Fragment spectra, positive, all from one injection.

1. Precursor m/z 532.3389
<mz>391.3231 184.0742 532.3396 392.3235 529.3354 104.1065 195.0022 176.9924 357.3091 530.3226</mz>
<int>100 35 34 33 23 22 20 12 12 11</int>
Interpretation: Level 4: C27H51NO7P+. Retention 498 s.
Assigned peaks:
- 104.1065 C5H14NO+
- 184.0742 C5H15NO4P+
- 391.3231 C25H43O3+
- 532.3396 C27H51NO7P+ precursor

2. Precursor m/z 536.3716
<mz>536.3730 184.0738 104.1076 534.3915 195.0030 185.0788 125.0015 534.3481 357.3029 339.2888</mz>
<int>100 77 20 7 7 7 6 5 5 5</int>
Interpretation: LPC 19:1, C27H54NO7P, [M+H]+; lysophosphatidylcholine by its class-specific fragments. Retention 495 s.
Assigned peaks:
- 104.1076 C5H14NO+
- 184.0738 C5H15NO4P+
- 536.3730 C27H55NO7P+ precursor

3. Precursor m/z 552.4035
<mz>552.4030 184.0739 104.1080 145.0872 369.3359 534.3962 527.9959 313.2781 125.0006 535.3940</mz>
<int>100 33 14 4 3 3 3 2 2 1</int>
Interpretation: [M+H]+ of LPC 20:0, C28H58NO7P (rule-based lipid annotation). Branching and the place of the chain on the backbone are not determined. Retention 566 s.
Assigned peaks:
- 104.1080 C5H14NO+
- 125.0006 C2H6O4P+
- 145.0872 C7H13O3+
- 184.0739 C5H15NO4P+
- 552.4030 C28H59NO7P+ precursor

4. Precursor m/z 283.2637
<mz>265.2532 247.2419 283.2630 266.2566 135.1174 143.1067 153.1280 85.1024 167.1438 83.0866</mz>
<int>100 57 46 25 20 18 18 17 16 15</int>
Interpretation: Ion formula C18H35O2+; adduct and structure open. (p = 1.00). Retention 510 s.
Assigned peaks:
- 83.0866 C6H11+
- 85.1024 C6H13+
- 135.1174 C10H15+
- 143.1067 C8H15O2+
- 153.1280 C10H17O+
- 167.1438 C11H19O+
- 247.2419 C18H31+ (loss of 2 H2O)
- 265.2532 C18H33O+ (loss of H2O)
- 283.2630 C18H35O2+ precursor

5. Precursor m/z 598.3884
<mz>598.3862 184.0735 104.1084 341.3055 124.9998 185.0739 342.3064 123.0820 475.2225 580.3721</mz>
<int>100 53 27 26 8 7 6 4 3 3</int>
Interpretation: [M+H]+ of LPC 24:5, C32H56NO7P (rule-based lipid annotation). Retention 500 s.
Assigned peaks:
- 124.9998 C2H6O4P+
- 184.0735 C5H15NO4P+
- 341.3055 C21H41O3+
- 598.3862 C32H57NO7P+ precursor

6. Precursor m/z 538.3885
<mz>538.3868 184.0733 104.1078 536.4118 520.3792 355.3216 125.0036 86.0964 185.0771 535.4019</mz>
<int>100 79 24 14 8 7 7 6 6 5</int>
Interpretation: Lipid: LPC 19:0 (C27H56NO7P, [M+H]+). Retention 535 s.
Assigned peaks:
- 86.0964 C5H12N+
- 104.1078 C5H14NO+
- 184.0733 C5H15NO4P+
- 355.3216 C22H43O3+
- 520.3792 C27H55NO6P+ (loss of H2O)
- 538.3868 C27H57NO7P+ precursor

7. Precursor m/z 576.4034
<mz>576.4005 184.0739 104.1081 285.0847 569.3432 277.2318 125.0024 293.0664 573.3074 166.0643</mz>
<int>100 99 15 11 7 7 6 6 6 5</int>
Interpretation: LPC 22:2, C30H58NO7P, [M+H]+; lysophosphatidylcholine by its class-specific fragments. Retention 536 s.
Assigned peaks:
- 104.1081 C5H14NO+
- 184.0739 C5H15NO4P+
- 576.4005 C30H59NO7P+ precursor

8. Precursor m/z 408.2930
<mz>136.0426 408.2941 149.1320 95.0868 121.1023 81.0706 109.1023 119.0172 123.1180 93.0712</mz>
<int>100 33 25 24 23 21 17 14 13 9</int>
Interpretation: C24H42NO2S+; most likely C24H41NO2S as [M+H]+. No structure assigned. Class: Prenol lipids. (p = 0.94). Retention 488 s.
Assigned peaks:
- 81.0706 C6H9+
- 93.0712 C7H9+
- 109.1023 C8H13+
- 119.0172 C4H7O2S+
- 121.1023 C9H13+
- 123.1180 C9H15+
- 136.0426 C4H10NO2S+
- 149.1320 C11H17+
- 408.2941 C24H42NO2S+ precursor
Candidates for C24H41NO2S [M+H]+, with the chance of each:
- COC(=O)C(N)CSCC=C(C)CCC=C(C)CCC=C(C)CCC=C(C)C 33%
- COC(=O)C(CS)NCC=C(C)CCC=C(C)CCC=C(C)CCC=C(C)C 5%
- COC(=O)C(N)CSC(C=C(C)CCC=C(C)C)CC=C(C)CCC=C(C)C 3%
- not listed 59%

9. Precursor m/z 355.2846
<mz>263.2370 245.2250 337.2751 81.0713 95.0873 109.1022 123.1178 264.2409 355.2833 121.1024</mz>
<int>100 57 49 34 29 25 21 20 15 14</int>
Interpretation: C21H38O4, seen as [M+H]+: MG 18:2. Class: monoacylglycerol. Retention 542 s.
Assigned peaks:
- 109.1022 C8H13+
- 121.1024 C9H13+
- 123.1178 C9H15+
- 263.2370 C18H31O+ (loss of C3H8O3)
- 337.2751 C21H37O3+ (loss of H2O)
- 355.2833 C21H39O4+ precursor

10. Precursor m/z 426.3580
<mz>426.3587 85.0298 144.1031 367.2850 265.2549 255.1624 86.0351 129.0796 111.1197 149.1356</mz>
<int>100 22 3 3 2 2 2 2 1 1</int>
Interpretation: Fragments are those of a acylcarnitine. Mass fits CAR 18:1, C25H47NO4, as [M+H]+. Double-bond position and branching are not determined. Retention 487 s.
Assigned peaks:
- 144.1031 C7H14NO2+
- 367.2850 C22H39O4+ (loss of C3H9N)
- 426.3587 C25H48NO4+ precursor

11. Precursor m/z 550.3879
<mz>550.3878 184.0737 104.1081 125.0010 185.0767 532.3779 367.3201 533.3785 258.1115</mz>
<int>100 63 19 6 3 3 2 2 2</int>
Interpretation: Level 3: LPC 20:1 | C28H56NO7P | [M+H]+. Retention 520 s.
Assigned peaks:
- 104.1081 C5H14NO+
- 125.0010 C2H6O4P+
- 184.0737 C5H15NO4P+
- 532.3779 C28H55NO6P+ (loss of H2O)
- 550.3878 C28H57NO7P+ precursor

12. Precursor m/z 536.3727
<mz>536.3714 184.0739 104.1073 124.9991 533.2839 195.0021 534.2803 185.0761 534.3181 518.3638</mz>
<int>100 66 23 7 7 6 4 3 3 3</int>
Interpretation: Lipid: LPC 19:1 (C27H54NO7P, [M+H]+). The chain is known only by its carbons and double bonds. Retention 492 s.
Assigned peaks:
- 104.1073 C5H14NO+
- 184.0739 C5H15NO4P+
- 518.3638 C27H53NO6P+ (loss of H2O)
- 536.3714 C27H55NO7P+ precursor

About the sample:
Organism: Mus musculus
Instrument: maXis
Study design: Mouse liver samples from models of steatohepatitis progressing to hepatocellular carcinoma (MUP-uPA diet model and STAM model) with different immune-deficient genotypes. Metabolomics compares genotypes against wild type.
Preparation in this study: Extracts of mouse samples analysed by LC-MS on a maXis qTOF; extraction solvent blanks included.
Genotype: wild type
Model: MUP-uPA
Data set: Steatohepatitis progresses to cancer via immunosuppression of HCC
